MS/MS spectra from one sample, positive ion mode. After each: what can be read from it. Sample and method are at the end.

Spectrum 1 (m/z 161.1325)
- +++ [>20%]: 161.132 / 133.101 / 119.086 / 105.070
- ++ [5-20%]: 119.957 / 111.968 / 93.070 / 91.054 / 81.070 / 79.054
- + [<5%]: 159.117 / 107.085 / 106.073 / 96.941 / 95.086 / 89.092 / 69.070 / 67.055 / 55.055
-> Ion formula C12H17+; adduct and structure open. Confidence 0.99. tR 475 s.
Peaks:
161.132 C12H17+ (precursor)
133.101 C10H13+ (loss of C2H4)
119.086 C9H11+ (loss of C3H6)
105.070 C8H9+ (loss of C4H8)
95.086 C7H11+ (loss of C5H6)
93.070 C7H9+ (loss of C5H8)
91.054 C7H7+ (loss of C5H10)
81.070 C6H9+ (loss of C6H8)
79.054 C6H7+ (loss of C6H10)
67.055 C5H7+ (loss of C7H10)

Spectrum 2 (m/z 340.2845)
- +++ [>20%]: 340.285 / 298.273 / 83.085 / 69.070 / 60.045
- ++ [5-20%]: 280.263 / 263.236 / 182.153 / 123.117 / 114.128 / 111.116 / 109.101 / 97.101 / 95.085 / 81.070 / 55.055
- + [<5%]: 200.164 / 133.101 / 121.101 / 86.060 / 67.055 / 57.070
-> Ion C20H38NO3+, likely [M+H]+ of C20H37NO3; structure open. Confidence 0.77. tR 429 s.
Peaks:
340.285 C20H38NO3+ (precursor)
298.273 C18H36NO2+ (loss of C2H2O)
280.263 C18H34NO+ (loss of C2H4O2)
263.236 C18H31O+ (loss of C2H7NO2)
200.164 C11H22NO2+
182.153 C11H20NO+
133.101 C10H13+
123.117 C9H15+
121.101 C9H13+
114.128 C7H16N+
111.116 C8H15+
109.101 C8H13+
97.101 C7H13+
95.085 C7H11+
86.060 C4H8NO+
83.085 C6H11+
81.070 C6H9+
69.070 C5H9+
67.055 C5H7+
60.045 C2H6NO+
57.070 C4H9+
55.055 C4H7+

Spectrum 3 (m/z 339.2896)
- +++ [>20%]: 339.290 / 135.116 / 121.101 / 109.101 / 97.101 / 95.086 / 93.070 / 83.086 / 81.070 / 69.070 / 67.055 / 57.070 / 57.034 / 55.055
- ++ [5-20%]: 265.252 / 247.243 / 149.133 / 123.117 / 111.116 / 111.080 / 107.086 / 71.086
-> Ion C21H39O3+, likely [M+H-H2O]+ of C21H40O4; structure open. Confidence 0.98. tR 470 s.
Peaks:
339.290 C21H39O3+ (precursor)
265.252 C18H33O+ (loss of C3H6O2)
247.243 C18H31+ (loss of C3H8O3)
149.133 C11H17+
135.116 C10H15+
123.117 C9H15+
121.101 C9H13+
111.116 C8H15+
111.080 C7H11O+
109.101 C8H13+
107.086 C8H11+
97.101 C7H13+
95.086 C7H11+
93.070 C7H9+
83.086 C6H11+
81.070 C6H9+
71.086 C5H11+
69.070 C5H9+
67.055 C5H7+
57.070 C4H9+
57.034 C3H5O+
55.055 C4H7+

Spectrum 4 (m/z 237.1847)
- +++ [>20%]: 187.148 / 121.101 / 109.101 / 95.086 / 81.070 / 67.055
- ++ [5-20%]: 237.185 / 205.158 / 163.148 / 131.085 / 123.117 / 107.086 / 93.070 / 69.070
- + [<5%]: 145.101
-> Ion formula C15H25O2+; adduct and structure open. Confidence 1.00. tR 438 s.
Peaks:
237.185 C15H25O2+ (precursor)
205.158 C14H21O+ (loss of CH4O)
187.148 C14H19+ (loss of CH6O2)
163.148 C12H19+ (loss of C3H6O2)
123.117 C9H15+
121.101 C9H13+
109.101 C8H13+
107.086 C8H11+
95.086 C7H11+
93.070 C7H9+
81.070 C6H9+
69.070 C5H9+
67.055 C5H7+

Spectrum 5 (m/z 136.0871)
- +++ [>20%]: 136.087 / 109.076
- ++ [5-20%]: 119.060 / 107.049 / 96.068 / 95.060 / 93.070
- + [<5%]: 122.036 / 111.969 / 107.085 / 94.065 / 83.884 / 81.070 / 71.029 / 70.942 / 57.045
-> Ion formula C7H10N3+; adduct and structure open. Confidence 1.00. tR 455 s.
Peaks:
136.087 C7H10N3+ (precursor)
119.060 C7H7N2+ (loss of NH3)
109.076 C6H9N2+ (loss of HCN)
95.060 C5H7N2+ (loss of C2H3N)
94.065 C6H8N+ (loss of CH2N2)
81.070 C6H9+ (loss of CHN3)

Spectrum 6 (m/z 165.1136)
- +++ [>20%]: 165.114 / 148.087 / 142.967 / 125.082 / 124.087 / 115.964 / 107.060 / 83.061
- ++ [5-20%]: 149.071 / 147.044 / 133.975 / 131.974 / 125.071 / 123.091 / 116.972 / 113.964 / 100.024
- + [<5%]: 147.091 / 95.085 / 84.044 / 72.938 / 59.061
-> Ion formula C8H13N4+; adduct and structure open. Confidence 1.00. tR 468 s.
Peaks:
165.114 C8H13N4+ (precursor)
148.087 C8H10N3+ (loss of NH3)
125.082 C5H9N4+ (loss of C3H4)
124.087 C6H10N3+ (loss of C2H3N)
123.091 C7H11N2+ (loss of CH2N2)
107.060 C6H7N2+ (loss of C2H6N2)
83.061 C4H7N2+ (loss of C4H6N2)
59.061 C2H7N2+

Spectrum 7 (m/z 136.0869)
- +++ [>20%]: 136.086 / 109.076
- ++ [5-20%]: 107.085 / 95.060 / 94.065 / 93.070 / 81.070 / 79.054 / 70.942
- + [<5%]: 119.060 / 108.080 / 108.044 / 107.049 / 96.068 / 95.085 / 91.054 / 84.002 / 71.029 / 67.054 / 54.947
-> Ion formula C7H10N3+; adduct and structure open. Confidence 1.00. tR 422 s.
Peaks:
136.086 C7H10N3+ (precursor)
119.060 C7H7N2+ (loss of NH3)
109.076 C6H9N2+ (loss of HCN)
95.060 C5H7N2+ (loss of C2H3N)
94.065 C6H8N+ (loss of CH2N2)
81.070 C6H9+ (loss of CHN3)
79.054 C6H7+ (loss of CH3N3)
67.054 C5H7+ (loss of C2H3N3)

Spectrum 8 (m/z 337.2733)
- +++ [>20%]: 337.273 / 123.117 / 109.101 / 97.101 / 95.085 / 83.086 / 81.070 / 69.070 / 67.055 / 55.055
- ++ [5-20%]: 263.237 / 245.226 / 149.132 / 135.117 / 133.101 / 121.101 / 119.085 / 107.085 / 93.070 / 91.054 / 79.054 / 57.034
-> Ion formula C21H37O3+; adduct and structure open. Confidence 1.00. tR 440 s.
Peaks:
337.273 C21H37O3+ (precursor)
263.237 C18H31O+ (loss of C3H6O2)
245.226 C18H29+ (loss of C3H8O3)
149.132 C11H17+
135.117 C10H15+
133.101 C10H13+
123.117 C9H15+
121.101 C9H13+
119.085 C9H11+
109.101 C8H13+
107.085 C8H11+
97.101 C7H13+
95.085 C7H11+
93.070 C7H9+
91.054 C7H7+
83.086 C6H11+
81.070 C6H9+
79.054 C6H7+
69.070 C5H9+
67.055 C5H7+
57.034 C3H5O+
55.055 C4H7+

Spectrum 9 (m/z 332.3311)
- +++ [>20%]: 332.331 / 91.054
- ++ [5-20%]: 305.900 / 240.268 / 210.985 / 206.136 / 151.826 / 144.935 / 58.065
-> [M]+ of C23H42N: Benzyl-dimethyl-tetradecylammonium, CCCCCCCCCCCCCC[N+](C)(C)Cc1ccccc1, or an isomer much like it. Confidence 0.92. tR 426 s.
Possible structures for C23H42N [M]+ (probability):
Benzyl-dimethyl-tetradecylammonium, CCCCCCCCCCCCCC[N+](C)(C)Cc1ccccc1, p=92%
something else, p=8%
Peaks:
332.331 C23H42N+ (precursor)
240.268 C16H34N+ (loss of C7H8)
91.054 C7H7+
58.065 C3H8N+

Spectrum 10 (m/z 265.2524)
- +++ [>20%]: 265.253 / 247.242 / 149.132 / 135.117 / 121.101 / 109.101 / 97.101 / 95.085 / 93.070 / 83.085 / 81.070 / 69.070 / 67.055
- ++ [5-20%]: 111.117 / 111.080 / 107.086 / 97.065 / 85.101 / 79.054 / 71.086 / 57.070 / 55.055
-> [M+H-H2O]+ of FA 18:1, C18H34O2; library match, given at the level the spectrum supports. tR 470 s.
Peaks:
265.253 C18H33O+ (precursor)
247.242 C18H31+ (loss of H2O)
149.132 C11H17+
135.117 C10H15+
121.101 C9H13+
111.117 C8H15+
111.080 C7H11O+
109.101 C8H13+
107.086 C8H11+
97.101 C7H13+
97.065 C6H9O+
95.085 C7H11+
93.070 C7H9+
85.101 C6H13+
83.085 C6H11+
81.070 C6H9+
79.054 C6H7+
71.086 C5H11+
69.070 C5H9+
67.055 C5H7+
57.070 C4H9+
55.055 C4H7+

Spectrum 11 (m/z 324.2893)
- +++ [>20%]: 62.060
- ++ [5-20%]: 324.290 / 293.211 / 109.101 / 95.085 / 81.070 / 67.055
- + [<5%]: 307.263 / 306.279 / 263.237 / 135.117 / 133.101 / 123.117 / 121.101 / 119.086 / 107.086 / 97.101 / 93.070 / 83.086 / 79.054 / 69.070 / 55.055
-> [M+H]+ of NAE 18:2, C20H37NO2. Confidence 0.99. tR 420 s.
Peaks:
324.290 C20H38NO2+ (precursor)
307.263 C20H35O2+ (loss of NH3)
306.279 C20H36NO+ (loss of H2O)
109.101 C8H13+
95.085 C7H11+
81.070 C6H9+
69.070 C5H9+
67.055 C5H7+
62.060 C2H8NO+

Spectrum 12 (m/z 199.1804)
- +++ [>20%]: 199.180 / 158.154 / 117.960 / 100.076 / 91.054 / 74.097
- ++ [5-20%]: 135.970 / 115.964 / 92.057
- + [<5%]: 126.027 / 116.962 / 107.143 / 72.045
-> Ion C11H23N2O+, likely [M+H]+ of C11H22N2O; structure open. Confidence 0.95. tR 473 s.
Possible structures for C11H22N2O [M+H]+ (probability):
3-cyclohexyl-1,1-diethylurea, CCN(CC)C(=O)NC1CCCCC1, p=38%
something else, p=62%
Peaks:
199.180 C11H23N2O+ (precursor)
158.154 C9H20NO+ (loss of C2H3N)
100.076 C5H10NO+ (loss of C6H13N)
91.054 C7H7+
74.097 C4H12N+
72.045 C3H6NO+

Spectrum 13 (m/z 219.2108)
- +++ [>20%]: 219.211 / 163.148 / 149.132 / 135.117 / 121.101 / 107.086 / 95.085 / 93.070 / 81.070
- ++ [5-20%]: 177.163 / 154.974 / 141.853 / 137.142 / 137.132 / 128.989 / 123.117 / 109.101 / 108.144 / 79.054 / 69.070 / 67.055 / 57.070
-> Ion formula C16H27+; adduct and structure open. Confidence 1.00. tR 464 s.
Peaks:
219.211 C16H27+ (precursor)
177.163 C13H21+ (loss of C3H6)
163.148 C12H19+ (loss of C4H8)
149.132 C11H17+ (loss of C5H10)
137.132 C10H17+ (loss of C6H10)
135.117 C10H15+ (loss of C6H12)
123.117 C9H15+ (loss of C7H12)
121.101 C9H13+ (loss of C7H14)
109.101 C8H13+
107.086 C8H11+
95.085 C7H11+
93.070 C7H9+
81.070 C6H9+
79.054 C6H7+
69.070 C5H9+
67.055 C5H7+
57.070 C4H9+

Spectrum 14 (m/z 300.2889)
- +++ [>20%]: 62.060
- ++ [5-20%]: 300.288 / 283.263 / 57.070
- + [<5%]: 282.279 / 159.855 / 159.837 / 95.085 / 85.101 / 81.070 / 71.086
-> [M+H]+ of Palmitoylethanolamide (C18H37NO2); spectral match. C(=O)(CCCCCCCCCCCCCCC)NCCO Chain, branch and double-bond positions are not determined. tR 438 s.
Peaks:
300.288 C18H38NO2+ (precursor)
283.263 C18H35O2+ (loss of NH3)
282.279 C18H36NO+ (loss of H2O)
95.085 C7H11+
85.101 C6H13+
81.070 C6H9+
71.086 C5H11+
62.060 C2H8NO+
57.070 C4H9+

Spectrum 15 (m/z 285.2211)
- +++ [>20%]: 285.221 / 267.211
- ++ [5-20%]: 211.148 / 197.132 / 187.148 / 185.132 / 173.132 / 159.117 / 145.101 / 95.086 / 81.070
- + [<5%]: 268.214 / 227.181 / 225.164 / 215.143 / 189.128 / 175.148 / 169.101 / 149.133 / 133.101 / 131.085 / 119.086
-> Ion formula C20H29O+; adduct and structure open. Confidence 1.00. tR 456 s.
Peaks:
285.221 C20H29O+ (precursor)
267.211 C20H27+ (loss of H2O)
225.164 C17H21+ (loss of C3H8O)
215.143 C15H19O+ (loss of C5H10)
211.148 C16H19+ (loss of C4H10O)
197.132 C15H17+ (loss of C5H12O)
189.128 C13H17O+ (loss of C7H12)
187.148 C14H19+ (loss of C6H10O)
185.132 C14H17+
175.148 C13H19+
173.132 C13H17+
169.101 C13H13+
159.117 C12H15+
149.133 C11H17+
145.101 C11H13+
133.101 C10H13+
131.085 C10H11+
119.086 C9H11+
95.086 C7H11+
81.070 C6H9+

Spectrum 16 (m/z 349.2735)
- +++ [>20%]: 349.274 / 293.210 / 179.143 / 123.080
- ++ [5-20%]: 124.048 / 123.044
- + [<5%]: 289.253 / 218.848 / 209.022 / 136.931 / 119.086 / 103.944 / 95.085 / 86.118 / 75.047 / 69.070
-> Ion formula C22H37O3+; adduct and structure open. Confidence 0.99. tR 423 s.
Possible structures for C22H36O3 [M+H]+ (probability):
CCCC=Cc1oc(CCCCCCCCCCC(=O)O)c(C)c1C, p=18%
something else, p=82%
Peaks:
349.274 C22H37O3+ (precursor)
293.210 C18H29O3+ (loss of C4H8)
289.253 C20H33O+ (loss of C2H4O2)
179.143 C12H19O+
123.080 C8H11O+
123.044 C7H7O2+
119.086 C9H11+
95.085 C7H11+
69.070 C5H9+

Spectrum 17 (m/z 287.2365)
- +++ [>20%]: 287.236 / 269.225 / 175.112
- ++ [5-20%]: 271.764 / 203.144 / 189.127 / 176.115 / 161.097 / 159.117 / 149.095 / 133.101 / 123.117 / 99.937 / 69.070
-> Ion formula C20H31O+; adduct and structure open. Confidence 0.99. tR 469 s.
Possible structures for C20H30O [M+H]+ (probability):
11-oxomiltiradiene, CC(C)C1=CC(=O)C2=C(CCC3C(C)(C)CCCC23C)C1, p=37%
C=CC1(C)CCC2=C(CC(=O)C3C(C)(C)CCCC23C)C1, p=10%
14-Isopropylpodocarpa-8,11,13-trien-13-ol, CC(C)c1c(O)ccc2c1CCC1C(C)(C)CCCC21C, p=9%
C=C1C(=O)C23CCC4C(C)(C)CCCC4(C)C2CCC1C3, p=4%
CC12CCC3(C1)C(=CC2=O)CCC1C(C)(C)CCCC13C, p=4%
something else, p=36%
Peaks:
287.236 C20H31O+ (precursor)
203.144 C14H19O+ (loss of C6H12)
189.127 C13H17O+ (loss of C7H14)
175.112 C12H15O+
161.097 C11H13O+
159.117 C12H15+
149.095 C10H13O+
133.101 C10H13+
123.117 C9H15+
69.070 C5H9+

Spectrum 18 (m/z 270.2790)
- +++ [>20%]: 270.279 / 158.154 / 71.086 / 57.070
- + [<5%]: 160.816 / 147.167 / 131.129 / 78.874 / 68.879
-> Ion C17H36NO+, likely [M+H]+ of C17H35NO; structure open. Confidence 0.97. tR 472 s.
Possible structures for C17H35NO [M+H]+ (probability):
N,N-bis(2-ethylhexyl)formamide, CCCCC(CC)CN(C=O)CC(CC)CCCC, p=28%
N,N-dioctylformamide, CCCCCCCCN(C=O)CCCCCCCC, p=6%
N-octylnonanamide, CCCCCCCCNC(=O)CCCCCCCC, p=4%
something else, p=62%
Peaks:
270.279 C17H36NO+ (precursor)
158.154 C9H20NO+
71.086 C5H11+
57.070 C4H9+

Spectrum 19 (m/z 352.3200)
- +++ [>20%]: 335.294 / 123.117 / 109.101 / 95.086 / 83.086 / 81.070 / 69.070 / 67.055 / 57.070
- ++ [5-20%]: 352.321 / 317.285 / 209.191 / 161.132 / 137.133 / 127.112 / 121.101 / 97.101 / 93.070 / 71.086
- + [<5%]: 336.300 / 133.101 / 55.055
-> Ion C22H42NO2+, likely [M+NH4]+ of C22H38O2; structure open. Class: Fatty Acyls. Confidence 0.91. tR 452 s.
Peaks:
352.321 C22H42NO2+ (precursor)
335.294 C22H39O2+ (loss of NH3)
317.285 C22H37O+ (loss of H2O + NH3)
209.191 C14H25O+
161.132 C12H17+
137.133 C10H17+
133.101 C10H13+
127.112 C8H15O+
123.117 C9H15+
121.101 C9H13+
109.101 C8H13+
97.101 C7H13+
95.086 C7H11+
93.070 C7H9+
83.086 C6H11+
81.070 C6H9+
71.086 C5H11+
69.070 C5H9+
67.055 C5H7+
57.070 C4H9+
55.055 C4H7+

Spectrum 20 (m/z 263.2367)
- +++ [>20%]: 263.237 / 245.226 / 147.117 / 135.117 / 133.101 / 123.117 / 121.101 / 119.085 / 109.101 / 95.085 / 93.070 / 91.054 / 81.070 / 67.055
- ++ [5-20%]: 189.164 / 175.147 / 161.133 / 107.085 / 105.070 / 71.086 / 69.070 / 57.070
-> Ion formula C18H31O+; adduct and structure open. Confidence 1.00. tR 436 s.
Peaks:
263.237 C18H31O+ (precursor)
245.226 C18H29+ (loss of H2O)
189.164 C14H21+ (loss of C4H10O)
175.147 C13H19+ (loss of C5H12O)
161.133 C12H17+
147.117 C11H15+
135.117 C10H15+
133.101 C10H13+
123.117 C9H15+
121.101 C9H13+
119.085 C9H11+
109.101 C8H13+
107.085 C8H11+
105.070 C8H9+
95.085 C7H11+
93.070 C7H9+
91.054 C7H7+
81.070 C6H9+
71.086 C5H11+
69.070 C5H9+
67.055 C5H7+
57.070 C4H9+

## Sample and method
Source given for the study: C57BL/6N
MS platform: Q Exactive
Study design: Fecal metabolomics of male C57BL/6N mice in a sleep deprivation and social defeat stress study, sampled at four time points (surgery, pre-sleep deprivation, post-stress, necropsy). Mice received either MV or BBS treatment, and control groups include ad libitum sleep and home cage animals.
Material: rodent bedding
Method: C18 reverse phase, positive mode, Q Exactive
Extract: methanol-water (1:1)
Time: post stress
Latitude and longitude as deposited: 42.06 N, 87.67 W
Study: ONR Primary - Stool
Tags: sleep, GNPS, ONR, Stool, Metabolomics
